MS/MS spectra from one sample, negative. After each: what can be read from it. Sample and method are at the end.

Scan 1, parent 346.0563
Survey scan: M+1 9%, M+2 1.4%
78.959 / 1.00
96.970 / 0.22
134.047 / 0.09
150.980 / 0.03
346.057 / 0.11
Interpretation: Putatively adenosine 5'-monophosphate (C10H14N5O7P, [M-H]-): Nc1ncnc2c1ncn2C1OC(COP(=O)(O)O)C(O)C1O Could also be 3'-AMP (Nc1ncnc2c1ncn2C1OC(CO)C(OP(=O)(O)O)C1O). Retention 685 s. CE 77.

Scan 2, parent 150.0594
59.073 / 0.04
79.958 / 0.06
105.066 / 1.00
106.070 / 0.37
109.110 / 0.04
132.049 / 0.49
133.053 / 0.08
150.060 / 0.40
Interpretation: No annotation. Retention 691 s. CE 77.

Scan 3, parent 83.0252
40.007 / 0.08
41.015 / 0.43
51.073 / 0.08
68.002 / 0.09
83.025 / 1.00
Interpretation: Likely formula C3H4N2O ([M-H]-, ion C3H3N2O-). (p = 0.98). Retention 689 s. CE 77.
Chance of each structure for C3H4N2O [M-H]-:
- N-cyanoacetamide, CC(=O)NC#N (0.43)
- other (0.57)

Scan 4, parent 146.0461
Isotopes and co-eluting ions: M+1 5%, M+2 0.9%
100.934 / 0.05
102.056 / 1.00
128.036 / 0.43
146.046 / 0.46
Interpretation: [M-H]- of C5H9NO4: glutamic acid, NC(CCC(=O)O)C(=O)O. (p = 0.94). Retention 699 s. CE 77.
Chance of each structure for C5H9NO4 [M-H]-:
- glutamic acid, NC(CCC(=O)O)C(=O)O (0.94)
- other (0.06)

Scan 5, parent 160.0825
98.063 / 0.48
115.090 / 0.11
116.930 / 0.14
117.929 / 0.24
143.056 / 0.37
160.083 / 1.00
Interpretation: No annotation. Retention 687 s. CE 77.

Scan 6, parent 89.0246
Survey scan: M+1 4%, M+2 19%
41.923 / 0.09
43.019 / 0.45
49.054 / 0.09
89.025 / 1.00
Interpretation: Composition C3H5O3-; not identified further. (p = 1.00). Retention 695 s. CE 77.

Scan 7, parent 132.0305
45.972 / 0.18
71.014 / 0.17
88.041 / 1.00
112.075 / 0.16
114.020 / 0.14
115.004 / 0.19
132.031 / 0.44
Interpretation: [M-H]- of C4H7NO4: Aspartic acid, NC(CC(=O)O)C(=O)O. Likely class: Carboxylic acids and derivatives. (p = 0.95). Retention 706 s. CE 77.
Chance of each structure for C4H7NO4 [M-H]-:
- Aspartic acid, NC(CC(=O)O)C(=O)O (0.95)
- other (0.05)

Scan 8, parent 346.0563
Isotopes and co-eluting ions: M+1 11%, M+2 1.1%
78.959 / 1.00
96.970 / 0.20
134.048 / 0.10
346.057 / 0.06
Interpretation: adenosine 5'-monophosphate, C10H14N5O7P, [M-H]-, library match (level 2). SMILES Nc1ncnc2c1ncn2C1OC(COP(=O)(O)O)C(O)C1O Alternative with the same formula: 3'-AMP (Nc1ncnc2c1ncn2C1OC(CO)C(OP(=O)(O)O)C1O). Retention 688 s. CE 77.

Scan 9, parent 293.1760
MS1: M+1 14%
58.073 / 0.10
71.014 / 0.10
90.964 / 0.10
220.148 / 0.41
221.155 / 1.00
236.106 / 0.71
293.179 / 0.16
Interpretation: Composition C17H25O4-; not identified further. (p = 1.00). Retention 688 s. CE 77.

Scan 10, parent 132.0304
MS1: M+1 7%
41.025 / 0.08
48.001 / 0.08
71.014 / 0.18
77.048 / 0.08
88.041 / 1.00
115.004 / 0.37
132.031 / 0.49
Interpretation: [M-H]- of C4H7NO4: Aspartic acid, NC(CC(=O)O)C(=O)O. (p = 0.96). Retention 702 s. CE 77.
Chance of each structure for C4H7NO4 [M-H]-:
- Aspartic acid, NC(CC(=O)O)C(=O)O (0.96)
- other (0.04)

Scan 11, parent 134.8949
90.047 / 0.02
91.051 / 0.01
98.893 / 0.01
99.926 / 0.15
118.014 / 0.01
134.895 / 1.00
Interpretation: No confident match or formula. Retention 703 s. CE 77.

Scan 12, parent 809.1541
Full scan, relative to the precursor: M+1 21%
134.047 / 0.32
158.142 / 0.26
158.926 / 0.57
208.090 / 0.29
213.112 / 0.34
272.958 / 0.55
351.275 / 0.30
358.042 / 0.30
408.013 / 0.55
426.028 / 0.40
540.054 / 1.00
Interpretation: No annotation. Retention 691 s. CE 77.

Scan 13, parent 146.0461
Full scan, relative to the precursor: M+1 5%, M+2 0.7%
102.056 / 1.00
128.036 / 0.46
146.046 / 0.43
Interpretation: [M-H]- of C5H9NO4: glutamic acid, NC(CCC(=O)O)C(=O)O. (p = 0.94). Retention 696 s. CE 77.
Chance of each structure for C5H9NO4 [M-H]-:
- glutamic acid, NC(CCC(=O)O)C(=O)O (0.94)
- other (0.06)

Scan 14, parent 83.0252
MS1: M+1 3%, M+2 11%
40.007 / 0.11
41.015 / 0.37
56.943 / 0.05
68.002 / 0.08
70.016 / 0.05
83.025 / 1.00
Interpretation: Likely formula C3H4N2O ([M-H]-, ion C3H3N2O-). (p = 0.98). Retention 702 s. CE 77.
Chance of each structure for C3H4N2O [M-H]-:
- N-cyanoacetamide, CC(=O)NC#N (0.43)
- other (0.57)

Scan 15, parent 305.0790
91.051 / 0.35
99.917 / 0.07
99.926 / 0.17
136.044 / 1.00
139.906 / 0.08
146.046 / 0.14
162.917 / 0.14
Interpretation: Unassigned. Retention 695 s. CE 77.

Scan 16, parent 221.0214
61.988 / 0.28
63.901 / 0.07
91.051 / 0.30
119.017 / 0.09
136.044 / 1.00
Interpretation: No confident match or formula. Retention 700 s. CE 77.

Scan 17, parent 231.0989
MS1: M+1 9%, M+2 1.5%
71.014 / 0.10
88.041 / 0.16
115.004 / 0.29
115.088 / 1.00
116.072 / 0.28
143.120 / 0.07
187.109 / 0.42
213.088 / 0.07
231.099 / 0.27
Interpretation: Composition C9H15N2O5-; not identified further. (p = 1.00). Retention 706 s. CE 77.

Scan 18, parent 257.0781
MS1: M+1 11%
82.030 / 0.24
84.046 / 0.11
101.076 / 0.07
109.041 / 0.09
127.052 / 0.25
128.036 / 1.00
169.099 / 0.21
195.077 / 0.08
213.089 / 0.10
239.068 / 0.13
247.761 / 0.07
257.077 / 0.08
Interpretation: Composition C10H13N2O6-; not identified further. (p = 1.00). Retention 698 s. CE 77.

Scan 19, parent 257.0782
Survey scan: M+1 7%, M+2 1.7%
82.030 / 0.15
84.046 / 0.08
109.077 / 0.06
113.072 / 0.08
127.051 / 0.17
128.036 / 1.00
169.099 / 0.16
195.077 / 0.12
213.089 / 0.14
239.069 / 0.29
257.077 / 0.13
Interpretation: Composition C10H13N2O6-; not identified further. (p = 1.00). Retention 708 s. CE 77.

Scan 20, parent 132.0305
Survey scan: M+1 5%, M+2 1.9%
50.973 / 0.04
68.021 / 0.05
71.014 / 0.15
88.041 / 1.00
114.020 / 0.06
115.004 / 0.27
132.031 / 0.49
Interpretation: [M-H]- of C4H7NO4: Aspartic acid, NC(CC(=O)O)C(=O)O. Likely class: Carboxylic acids and derivatives. (p = 0.97). Retention 695 s. CE 77.
Chance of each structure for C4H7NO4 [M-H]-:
- Aspartic acid, NC(CC(=O)O)C(=O)O (0.97)
- other (0.03)

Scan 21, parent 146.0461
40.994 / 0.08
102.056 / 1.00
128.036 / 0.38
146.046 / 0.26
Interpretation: Likely formula C5H9NO4 ([M-H]-, ion C5H8NO4-). (p = 0.98). Retention 705 s. CE 77.
Chance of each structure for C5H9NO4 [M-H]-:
- glutamic acid, NC(CCC(=O)O)C(=O)O (0.46)
- threo-beta-Methylaspartic acid, CC(C(=O)O)C(N)C(=O)O (0.10)
- 3-Aminopentanedioic acid, NC(CC(=O)O)CC(=O)O (0.07)
- N-methyl-d-aspartic acid, CNC(CC(=O)O)C(=O)O (0.06)
- other (0.31)

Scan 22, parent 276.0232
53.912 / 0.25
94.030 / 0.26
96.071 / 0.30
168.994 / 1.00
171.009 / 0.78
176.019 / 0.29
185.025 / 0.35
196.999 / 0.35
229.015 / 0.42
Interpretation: Unassigned. Retention 689 s. CE 77.

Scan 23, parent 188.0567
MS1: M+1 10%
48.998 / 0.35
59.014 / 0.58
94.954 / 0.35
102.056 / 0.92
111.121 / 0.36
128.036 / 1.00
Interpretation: Composition C7H10NO5-; not identified further. Likely class: Carboxylic acids and derivatives. (p = 1.00). Retention 708 s. CE 77.

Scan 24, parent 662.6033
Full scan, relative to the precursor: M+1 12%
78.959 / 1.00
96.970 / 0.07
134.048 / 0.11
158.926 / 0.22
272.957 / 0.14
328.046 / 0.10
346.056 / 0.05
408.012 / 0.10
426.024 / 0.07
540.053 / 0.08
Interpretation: No confident match or formula. Retention 687 s. CE 77.

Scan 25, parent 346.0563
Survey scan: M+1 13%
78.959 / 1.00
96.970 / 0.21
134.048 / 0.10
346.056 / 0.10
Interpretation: C10H14N5O7P, seen as [M-H]-. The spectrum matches adenosine 5'-monophosphate, Nc1ncnc2c1ncn2C1OC(COP(=O)(O)O)C(O)C1O (MSI level 2). The isomer 3'-AMP (Nc1ncnc2c1ncn2C1OC(CO)C(OP(=O)(O)O)C1O) fits about as well. Retention 692 s. CE 77.

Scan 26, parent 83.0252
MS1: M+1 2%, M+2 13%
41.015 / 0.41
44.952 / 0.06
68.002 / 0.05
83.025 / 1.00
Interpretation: Composition C3H3N2O-; not identified further. (p = 1.00). Retention 706 s. CE 77.

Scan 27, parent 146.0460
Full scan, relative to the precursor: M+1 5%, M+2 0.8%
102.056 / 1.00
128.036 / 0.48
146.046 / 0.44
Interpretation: [M-H]- of C5H9NO4: glutamic acid, NC(CCC(=O)O)C(=O)O. (p = 0.96). Retention 692 s. CE 77.
Chance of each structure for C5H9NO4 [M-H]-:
- glutamic acid, NC(CCC(=O)O)C(=O)O (0.96)
- other (0.04)

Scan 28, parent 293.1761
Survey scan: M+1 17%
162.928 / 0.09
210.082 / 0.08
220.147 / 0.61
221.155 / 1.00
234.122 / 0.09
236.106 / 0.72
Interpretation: Precursor ion composition C17H25O4-; no structure assigned. Retention 684 s. CE 77.

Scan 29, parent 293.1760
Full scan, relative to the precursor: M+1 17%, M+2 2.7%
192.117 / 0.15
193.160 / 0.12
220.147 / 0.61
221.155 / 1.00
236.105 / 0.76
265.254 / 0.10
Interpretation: Formula only (level 4): ion C17H25O4-; adduct uncertain. Retention 707 s. CE 77.

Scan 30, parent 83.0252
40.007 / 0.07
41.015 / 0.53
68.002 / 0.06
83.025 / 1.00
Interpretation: Likely formula C3H4N2O ([M-H]-, ion C3H3N2O-). (p = 0.99). Retention 698 s. CE 77.
Chance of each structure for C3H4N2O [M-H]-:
- N-cyanoacetamide, CC(=O)NC#N (0.43)
- other (0.57)

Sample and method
Organism: Escherichia coli
Mass spectrometer: Thermo Orbitrap Exploris 240
Preparation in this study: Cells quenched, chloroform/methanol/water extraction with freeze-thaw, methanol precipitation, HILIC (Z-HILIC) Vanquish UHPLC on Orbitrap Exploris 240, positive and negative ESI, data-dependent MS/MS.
Dose: 4x MIC
Material: bacterial cell pellet
Strain: clinical isolate
Time: 0 h
Study: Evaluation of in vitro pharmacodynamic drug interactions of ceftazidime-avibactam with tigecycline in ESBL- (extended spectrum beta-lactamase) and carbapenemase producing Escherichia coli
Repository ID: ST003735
